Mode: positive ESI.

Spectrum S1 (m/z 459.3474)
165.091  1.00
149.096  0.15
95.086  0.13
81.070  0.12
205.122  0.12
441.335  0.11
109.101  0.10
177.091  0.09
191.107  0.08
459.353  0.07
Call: Ion formula C29H47O4+; adduct and structure open. Likely class: Prenol lipids. Retention time: 8.9 min.
Peaks:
  81.070 = C6H9+
  95.086 = C7H11+
  109.101 = C8H13+
  149.096 = C10H13O+
  165.091 = C10H13O2+
  177.091 = C11H13O2+
  191.107 = C12H15O2+
  205.122 = C13H17O2+
  459.353 = C29H47O4+ (precursor)

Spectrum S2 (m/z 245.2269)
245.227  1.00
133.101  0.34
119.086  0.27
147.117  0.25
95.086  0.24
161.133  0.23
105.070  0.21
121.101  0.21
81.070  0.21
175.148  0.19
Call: Ion formula C18H29+; adduct and structure open. Retention time: 8.9 min.
Peaks:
  81.070 = C6H9+
  95.086 = C7H11+
  105.070 = C8H9+
  119.086 = C9H11+
  133.101 = C10H13+
  147.117 = C11H15+
  161.133 = C12H17+
  175.148 = C13H19+
  245.227 = C18H29+ (precursor)

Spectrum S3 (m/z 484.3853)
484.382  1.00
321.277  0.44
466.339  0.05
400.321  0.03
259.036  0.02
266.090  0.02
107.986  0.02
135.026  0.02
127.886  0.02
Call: Unassigned. Retention time: 8.9 min.

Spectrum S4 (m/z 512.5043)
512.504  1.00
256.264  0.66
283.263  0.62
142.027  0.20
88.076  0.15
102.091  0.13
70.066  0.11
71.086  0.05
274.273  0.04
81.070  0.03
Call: Ion formula C32H66NO3+; adduct and structure open. Retention time: 9.0 min.
Peaks:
  71.086 = C5H11+
  81.070 = C6H9+
  256.264 = C16H34NO+
  283.263 = C18H35O2+
  512.504 = C32H66NO3+ (precursor)

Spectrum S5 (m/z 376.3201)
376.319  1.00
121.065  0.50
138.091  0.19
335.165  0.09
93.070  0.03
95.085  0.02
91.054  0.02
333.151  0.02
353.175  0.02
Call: Level 2: C24H41NO2 | [M+H]+ | CCCCCCCCCCCCCCCC(=O)NCCc1ccc(O)cc1 Chain isomers are possible. Retention time: 9.0 min.
Peaks:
  121.065 = C8H9O+
  138.091 = C8H12NO+
  376.319 = C24H42NO2+ (precursor)

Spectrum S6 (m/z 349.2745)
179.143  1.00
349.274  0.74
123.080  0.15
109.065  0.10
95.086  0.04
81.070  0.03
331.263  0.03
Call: Ion formula C22H37O3+; adduct and structure open. Likely class: Fatty Acyls. Retention time: 9.0 min.
Peaks:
  109.065 = C7H9O+
  123.080 = C8H11O+
  179.143 = C12H19O+
  349.274 = C22H37O3+ (precursor)

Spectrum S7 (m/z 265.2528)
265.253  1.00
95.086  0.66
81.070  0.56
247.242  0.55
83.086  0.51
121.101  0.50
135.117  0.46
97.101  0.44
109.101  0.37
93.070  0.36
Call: Ion formula C18H33O+; adduct and structure open. Retention time: 9.1 min.
Peaks:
  81.070 = C6H9+
  83.086 = C6H11+
  93.070 = C7H9+
  95.086 = C7H11+
  97.101 = C7H13+
  109.101 = C8H13+
  135.117 = C10H15+
  247.242 = C18H31+
  265.253 = C18H33O+ (precursor)

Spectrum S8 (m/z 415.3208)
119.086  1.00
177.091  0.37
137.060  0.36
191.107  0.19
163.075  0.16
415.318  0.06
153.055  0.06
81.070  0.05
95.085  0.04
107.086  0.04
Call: Ion formula C27H43O3+; adduct and structure open. Retention time: 9.1 min.
Peaks:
  81.070 = C6H9+
  95.085 = C7H11+
  107.086 = C8H11+
  119.086 = C9H11+
  137.060 = C8H9O2+
  153.055 = C8H9O3+
  163.075 = C10H11O2+
  177.091 = C11H13O2+
  191.107 = C12H15O2+
  415.318 = C27H43O3+ (precursor)

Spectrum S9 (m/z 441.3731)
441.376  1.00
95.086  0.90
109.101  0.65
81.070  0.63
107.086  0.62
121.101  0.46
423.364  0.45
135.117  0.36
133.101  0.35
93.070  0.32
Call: Ion formula C30H49O2+; adduct and structure open. Retention time: 9.1 min.
Peaks:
  81.070 = C6H9+
  93.070 = C7H9+
  95.086 = C7H11+
  107.086 = C8H11+
  109.101 = C8H13+
  133.101 = C10H13+
  135.117 = C10H15+
  423.364 = C30H47O+
  441.376 = C30H49O2+ (precursor)

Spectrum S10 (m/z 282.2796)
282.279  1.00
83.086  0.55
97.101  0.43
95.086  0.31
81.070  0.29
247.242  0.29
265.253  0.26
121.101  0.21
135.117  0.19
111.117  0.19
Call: C18H35NO, seen as [M+H]+: FA 18:1 amide. Retention time: 9.1 min.
Peaks:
  81.070 = C6H9+
  83.086 = C6H11+
  95.086 = C7H11+
  97.101 = C7H13+
  111.117 = C8H15+
  135.117 = C10H15+
  247.242 = C18H31+
  265.253 = C18H33O+
  282.279 = C18H36NO+ (precursor)

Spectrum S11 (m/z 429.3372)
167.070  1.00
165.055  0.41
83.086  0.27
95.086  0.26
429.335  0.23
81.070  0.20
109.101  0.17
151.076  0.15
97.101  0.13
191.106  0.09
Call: Ion formula C28H45O3+; adduct and structure open. Retention time: 9.1 min.
Peaks:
  81.070 = C6H9+
  83.086 = C6H11+
  95.086 = C7H11+
  97.101 = C7H13+
  109.101 = C8H13+
  151.076 = C9H11O2+
  165.055 = C9H9O3+
  167.070 = C9H11O3+
  191.106 = C12H15O2+
  429.335 = C28H45O3+ (precursor)

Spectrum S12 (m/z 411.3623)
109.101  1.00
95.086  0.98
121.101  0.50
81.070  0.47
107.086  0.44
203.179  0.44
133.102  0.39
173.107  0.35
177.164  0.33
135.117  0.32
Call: Ion formula C29H47O+; adduct and structure open. Retention time: 9.1 min.
Peaks:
  81.070 = C6H9+
  95.086 = C7H11+
  107.086 = C8H11+
  109.101 = C8H13+
  133.102 = C10H13+
  135.117 = C10H15+
  177.164 = C13H21+
  203.179 = C15H23+

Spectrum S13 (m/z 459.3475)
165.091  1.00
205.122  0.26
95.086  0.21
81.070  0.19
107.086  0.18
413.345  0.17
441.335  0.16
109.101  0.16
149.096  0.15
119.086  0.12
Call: Ion formula C29H47O4+; adduct and structure open. Retention time: 9.2 min.
Peaks:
  81.070 = C6H9+
  95.086 = C7H11+
  107.086 = C8H11+
  109.101 = C8H13+
  119.086 = C9H11+
  149.096 = C10H13O+
  165.091 = C10H13O2+
  205.122 = C13H17O2+

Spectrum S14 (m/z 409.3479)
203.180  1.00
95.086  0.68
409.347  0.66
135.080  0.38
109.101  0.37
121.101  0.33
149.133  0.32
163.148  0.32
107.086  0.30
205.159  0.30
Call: Ion formula C29H45O+; adduct and structure open. Retention time: 9.2 min.
Peaks:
  95.086 = C7H11+
  107.086 = C8H11+
  109.101 = C8H13+
  135.080 = C9H11O+
  149.133 = C11H17+
  163.148 = C12H19+
  203.180 = C15H23+
  205.159 = C14H21O+
  409.347 = C29H45O+ (precursor)

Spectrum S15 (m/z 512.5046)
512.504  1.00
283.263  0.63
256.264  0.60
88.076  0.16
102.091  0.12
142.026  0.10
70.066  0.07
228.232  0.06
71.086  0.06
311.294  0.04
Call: Ion formula C32H66NO3+; adduct and structure open. Retention time: 9.2 min.
Peaks:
  70.066 = C4H8N+
  71.086 = C5H11+
  88.076 = C4H10NO+
  102.091 = C5H12NO+
  228.232 = C14H30NO+
  256.264 = C16H34NO+
  283.263 = C18H35O2+
  311.294 = C20H39O2+
  512.504 = C32H66NO3+ (precursor)

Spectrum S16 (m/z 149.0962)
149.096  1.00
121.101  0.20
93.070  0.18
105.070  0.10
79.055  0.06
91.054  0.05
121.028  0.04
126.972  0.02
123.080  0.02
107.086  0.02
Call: Ion formula C10H13O+; adduct and structure open. May be an in-source fragment. Retention time: 9.3 min.
Peaks:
  79.055 = C6H7+
  91.054 = C7H7+
  93.070 = C7H9+
  105.070 = C8H9+
  107.086 = C8H11+
  123.080 = C8H11O+
  149.096 = C10H13O+ (precursor)

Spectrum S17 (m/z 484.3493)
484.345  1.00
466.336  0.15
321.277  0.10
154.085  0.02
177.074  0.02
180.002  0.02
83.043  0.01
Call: Not annotated. Retention time: 9.3 min.

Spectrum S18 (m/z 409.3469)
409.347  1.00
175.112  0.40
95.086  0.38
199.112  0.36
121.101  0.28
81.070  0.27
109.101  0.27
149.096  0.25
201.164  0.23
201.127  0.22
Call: Best ion formula, uncertain: C29H45O+. Retention time: 9.3 min.
Peaks:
  81.070 = C6H9+
  95.086 = C7H11+
  109.101 = C8H13+
  149.096 = C10H13O+
  175.112 = C12H15O+
  199.112 = C14H15O+
  201.127 = C14H17O+
  201.164 = C15H21+
  409.347 = C29H45O+ (precursor)

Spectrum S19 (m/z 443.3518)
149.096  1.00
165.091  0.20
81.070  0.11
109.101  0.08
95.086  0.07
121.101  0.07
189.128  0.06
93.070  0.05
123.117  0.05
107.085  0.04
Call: Ion formula C29H47O3+; adduct and structure open. Retention time: 9.4 min.
Peaks:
  81.070 = C6H9+
  93.070 = C7H9+
  95.086 = C7H11+
  109.101 = C8H13+
  123.117 = C9H15+
  149.096 = C10H13O+
  165.091 = C10H13O2+
  189.128 = C13H17O+

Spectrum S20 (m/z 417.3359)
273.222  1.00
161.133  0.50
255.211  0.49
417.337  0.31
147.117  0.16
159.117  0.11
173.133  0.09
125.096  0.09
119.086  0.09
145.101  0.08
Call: Neutral formula C27H44O3 ([M+H]+); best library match Tigogenin, SMILES CC1CCC2(OC1)OC1CC3C4CCC5CC(O)CCC5(C)C4CCC3(C)C1C2C. Retention time: 9.4 min.
Peaks:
  119.086 = C9H11+
  125.096 = C8H13O+
  145.101 = C11H13+
  147.117 = C11H15+
  159.117 = C12H15+
  161.133 = C12H17+
  173.133 = C13H17+
  255.211 = C19H27+
  273.222 = C19H29O+
  417.337 = C27H45O3+ (precursor)

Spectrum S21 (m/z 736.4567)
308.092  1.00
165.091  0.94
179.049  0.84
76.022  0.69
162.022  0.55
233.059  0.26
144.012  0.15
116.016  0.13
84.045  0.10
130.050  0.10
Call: Ion formula C39H66N3O8S+; adduct and structure open. Retention time: 9.4 min.
Peaks:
  76.022 = C2H6NS+
  84.045 = C4H6NO+
  116.016 = C4H6NOS+
  130.050 = C5H8NO3+
  144.012 = C5H6NO2S+
  162.022 = C5H8NO3S+
  165.091 = C10H13O2+

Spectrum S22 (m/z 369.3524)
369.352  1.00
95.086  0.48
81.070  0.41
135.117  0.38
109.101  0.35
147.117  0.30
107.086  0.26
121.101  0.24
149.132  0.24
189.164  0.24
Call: Ion formula C27H45+; adduct and structure open. Retention time: 9.4 min.
Peaks:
  81.070 = C6H9+
  95.086 = C7H11+
  107.086 = C8H11+
  109.101 = C8H13+
  135.117 = C10H15+
  147.117 = C11H15+
  149.132 = C11H17+
  189.164 = C14H21+
  369.352 = C27H45+ (precursor)

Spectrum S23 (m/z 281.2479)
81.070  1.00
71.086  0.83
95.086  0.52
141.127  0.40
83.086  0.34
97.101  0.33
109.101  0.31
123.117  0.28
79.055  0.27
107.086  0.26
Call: Ion formula C18H33O2+; adduct and structure open. Retention time: 9.4 min.
Peaks:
  71.086 = C5H11+
  79.055 = C6H7+
  81.070 = C6H9+
  83.086 = C6H11+
  95.086 = C7H11+
  97.101 = C7H13+
  107.086 = C8H11+
  109.101 = C8H13+
  123.117 = C9H15+
  141.127 = C9H17O+

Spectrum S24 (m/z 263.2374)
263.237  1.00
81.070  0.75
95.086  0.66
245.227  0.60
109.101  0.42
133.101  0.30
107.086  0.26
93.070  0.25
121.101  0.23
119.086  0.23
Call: Ion formula C18H31O+; adduct and structure open. Retention time: 9.4 min.
Peaks:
  81.070 = C6H9+
  93.070 = C7H9+
  95.086 = C7H11+
  107.086 = C8H11+
  109.101 = C8H13+
  119.086 = C9H11+
  133.101 = C10H13+
  245.227 = C18H29+
  263.237 = C18H31O+ (precursor)

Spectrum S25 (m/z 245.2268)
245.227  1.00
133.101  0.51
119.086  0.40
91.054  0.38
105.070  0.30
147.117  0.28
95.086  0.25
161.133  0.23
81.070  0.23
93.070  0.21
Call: Ion formula C18H29+; adduct and structure open. Retention time: 9.4 min.
Peaks:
  81.070 = C6H9+
  91.054 = C7H7+
  93.070 = C7H9+
  95.086 = C7H11+
  105.070 = C8H9+
  119.086 = C9H11+
  133.101 = C10H13+
  147.117 = C11H15+
  161.133 = C12H17+
  245.227 = C18H29+ (precursor)

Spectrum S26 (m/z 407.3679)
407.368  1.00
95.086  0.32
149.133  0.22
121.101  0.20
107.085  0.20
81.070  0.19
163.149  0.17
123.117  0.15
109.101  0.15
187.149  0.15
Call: Ion formula C30H47+; adduct and structure open. Retention time: 9.5 min.
Peaks:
  81.070 = C6H9+
  95.086 = C7H11+
  107.085 = C8H11+
  109.101 = C8H13+
  123.117 = C9H15+
  149.133 = C11H17+
  163.149 = C12H19+
  187.149 = C14H19+
  407.368 = C30H47+ (precursor)

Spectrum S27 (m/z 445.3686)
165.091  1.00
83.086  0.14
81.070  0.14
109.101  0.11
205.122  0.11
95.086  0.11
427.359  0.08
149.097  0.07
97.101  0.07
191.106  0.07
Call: Ion formula C29H49O3+; adduct and structure open. Retention time: 9.5 min.
Peaks:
  81.070 = C6H9+
  83.086 = C6H11+
  95.086 = C7H11+
  97.101 = C7H13+
  109.101 = C8H13+
  149.097 = C10H13O+
  165.091 = C10H13O2+
  191.106 = C12H15O2+
  205.122 = C13H17O2+
  427.359 = C29H47O2+

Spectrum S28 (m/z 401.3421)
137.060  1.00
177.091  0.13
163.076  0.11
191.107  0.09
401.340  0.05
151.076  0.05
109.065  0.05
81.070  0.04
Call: Ion formula C27H45O2+; adduct and structure open. Retention time: 9.6 min.
Peaks:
  81.070 = C6H9+
  109.065 = C7H9O+
  137.060 = C8H9O2+
  151.076 = C9H11O2+
  163.076 = C10H11O2+
  177.091 = C11H13O2+
  191.107 = C12H15O2+
  401.340 = C27H45O2+ (precursor)
Possible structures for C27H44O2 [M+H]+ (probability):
  CC(=CCCC1(C)CCc2cc(O)cc(C)c2O1)CCCC(C)CCCC(C)C, p=30%
  not listed, p=70%

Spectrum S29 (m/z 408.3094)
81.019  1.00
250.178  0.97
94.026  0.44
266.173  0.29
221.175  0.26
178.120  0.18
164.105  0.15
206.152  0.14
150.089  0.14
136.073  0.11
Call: No confident match or formula. Retention time: 9.6 min.

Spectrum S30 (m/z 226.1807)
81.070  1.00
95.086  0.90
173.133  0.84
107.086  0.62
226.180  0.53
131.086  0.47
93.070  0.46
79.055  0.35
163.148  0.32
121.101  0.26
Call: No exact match. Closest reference: Brassylic acid, O=C(O)CCCCCCCCCCCC(=O)O ([M+H-H2O]+ 227.1642), shifted by -0.9840 (+HN -O). (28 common, 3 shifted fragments) Ion formula C13H24NO2+. Suggests O replaced by NH (such as acid to amide). The formula is firmer than the structure. Retention time: 9.6 min.
Peaks:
  79.055 = C6H7+
  81.070 = C6H9+
  93.070 = C7H9+
  95.086 = C7H11+
  107.086 = C8H11+
  131.086 = C10H11+
  163.148 = C12H19+
  173.133 = C13H17+
  226.180 = C13H24NO2+ (precursor)

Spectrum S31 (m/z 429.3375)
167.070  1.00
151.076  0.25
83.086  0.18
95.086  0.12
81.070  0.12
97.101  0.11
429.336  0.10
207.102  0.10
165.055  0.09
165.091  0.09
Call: Ion formula C28H45O3+; adduct and structure open. Retention time: 9.6 min.
Peaks:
  81.070 = C6H9+
  83.086 = C6H11+
  95.086 = C7H11+
  97.101 = C7H13+
  151.076 = C9H11O2+
  165.055 = C9H9O3+
  165.091 = C10H13O2+
  167.070 = C9H11O3+
  207.102 = C12H15O3+
  429.336 = C28H45O3+ (precursor)

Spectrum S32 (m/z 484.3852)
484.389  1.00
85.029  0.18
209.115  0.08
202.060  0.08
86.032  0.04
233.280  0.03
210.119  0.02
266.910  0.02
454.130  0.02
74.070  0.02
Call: Not annotated. Retention time: 9.6 min.

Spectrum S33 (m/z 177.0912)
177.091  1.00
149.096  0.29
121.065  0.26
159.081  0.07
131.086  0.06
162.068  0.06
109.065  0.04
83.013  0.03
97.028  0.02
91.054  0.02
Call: Ion formula C11H13O2+; adduct and structure open. Retention time: 9.6 min.
Peaks:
  83.013 = C4H3O2+
  91.054 = C7H7+
  97.028 = C5H5O2+
  109.065 = C7H9O+
  121.065 = C8H9O+
  131.086 = C10H11+
  149.096 = C10H13O+
  159.081 = C11H11O+
  162.068 = C10H10O2+•
  177.091 = C11H13O2+ (precursor)

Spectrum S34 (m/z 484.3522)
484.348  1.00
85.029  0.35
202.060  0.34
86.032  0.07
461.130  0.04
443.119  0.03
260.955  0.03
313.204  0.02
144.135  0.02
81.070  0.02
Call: Unknown. Retention time: 9.7 min.

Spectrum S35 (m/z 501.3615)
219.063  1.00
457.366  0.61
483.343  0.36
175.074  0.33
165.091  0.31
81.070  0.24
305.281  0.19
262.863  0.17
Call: Unassigned. Retention time: 9.7 min.

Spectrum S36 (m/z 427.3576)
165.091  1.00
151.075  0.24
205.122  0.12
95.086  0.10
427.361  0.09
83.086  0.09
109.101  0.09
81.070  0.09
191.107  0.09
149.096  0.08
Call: Ion formula C29H47O2+; adduct and structure open. Retention time: 9.7 min.
Peaks:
  81.070 = C6H9+
  83.086 = C6H11+
  95.086 = C7H11+
  109.101 = C8H13+
  149.096 = C10H13O+
  151.075 = C9H11O2+
  165.091 = C10H13O2+
  191.107 = C12H15O2+
  205.122 = C13H17O2+
  427.361 = C29H47O2+ (precursor)

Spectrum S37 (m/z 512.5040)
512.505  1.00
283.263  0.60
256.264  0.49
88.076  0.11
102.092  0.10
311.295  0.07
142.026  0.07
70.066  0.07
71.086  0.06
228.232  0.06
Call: Ion formula C32H66NO3+; adduct and structure open. Retention time: 9.7 min.
Peaks:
  70.066 = C4H8N+
  71.086 = C5H11+
  88.076 = C4H10NO+
  102.092 = C5H12NO+
  228.232 = C14H30NO+
  256.264 = C16H34NO+
  283.263 = C18H35O2+
  311.295 = C20H39O2+
  512.505 = C32H66NO3+ (precursor)

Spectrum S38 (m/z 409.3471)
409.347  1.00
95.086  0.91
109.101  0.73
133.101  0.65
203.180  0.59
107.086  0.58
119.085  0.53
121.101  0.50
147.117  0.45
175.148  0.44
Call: Ion formula C29H45O+; adduct and structure open. Retention time: 9.7 min.
Peaks:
  95.086 = C7H11+
  107.086 = C8H11+
  109.101 = C8H13+
  119.085 = C9H11+
  133.101 = C10H13+
  147.117 = C11H15+
  175.148 = C13H19+
  203.180 = C15H23+
  409.347 = C29H45O+ (precursor)

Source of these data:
The study covers: Homo sapiens, Solanum lycopersicum
MS platform: Q Exactive
Group: mixture percent fecal 1_fecal 2_tomato_serum: 0_50_0_50
Material: mixture of extracts
Extract: 70/30 methanol/water, SPE
Method: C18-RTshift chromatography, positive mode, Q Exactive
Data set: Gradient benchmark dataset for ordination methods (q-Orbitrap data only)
Tags: non-targeted LC-MS/MS, metabolomics, Benchmarking dataset, Gradient benchmarking dataset
